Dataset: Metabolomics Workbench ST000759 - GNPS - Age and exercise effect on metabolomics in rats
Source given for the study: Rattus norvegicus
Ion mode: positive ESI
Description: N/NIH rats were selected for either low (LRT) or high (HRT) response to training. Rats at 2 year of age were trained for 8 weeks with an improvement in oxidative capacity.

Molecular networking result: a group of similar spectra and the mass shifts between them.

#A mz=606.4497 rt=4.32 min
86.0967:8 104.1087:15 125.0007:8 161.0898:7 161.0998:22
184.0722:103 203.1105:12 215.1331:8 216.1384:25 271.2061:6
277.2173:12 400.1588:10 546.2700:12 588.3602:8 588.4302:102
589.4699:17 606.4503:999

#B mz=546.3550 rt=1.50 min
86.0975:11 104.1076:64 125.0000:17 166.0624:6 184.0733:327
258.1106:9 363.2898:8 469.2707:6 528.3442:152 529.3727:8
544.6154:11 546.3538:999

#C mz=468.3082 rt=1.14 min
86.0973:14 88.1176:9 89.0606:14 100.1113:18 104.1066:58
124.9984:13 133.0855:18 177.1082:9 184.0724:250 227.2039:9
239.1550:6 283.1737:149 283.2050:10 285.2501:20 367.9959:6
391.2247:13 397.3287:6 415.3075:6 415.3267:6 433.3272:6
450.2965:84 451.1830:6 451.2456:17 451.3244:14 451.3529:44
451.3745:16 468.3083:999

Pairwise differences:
A - B: 60.0947 (+C4H12)
B - C: 78.0468 (+C6H6)

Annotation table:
B: LPC 20:3, C28H52NO7P, [M+H]+; lysophosphatidylcholine by its class-specific fragments.
A: Peaks explained: 277.2173 C18H29O2+, 216.1384 C14H18NO+, 86.0967 C5H12N+. Fragments are those of a lysophosphatidylcholine. Mass fits LPC 24:1, C32H64NO7P, as [M+H]+.
C: Peaks explained: 450.2965 C22H45NO6P+, 184.0724 C5H15NO4P+, 133.0855 C6H13O3+, 104.1066 C5H14NO+, 100.1113 C6H14N+, 89.0606 C4H9O2+. Lipid: LPC 14:0 (C22H46NO7P, [M+H]+).
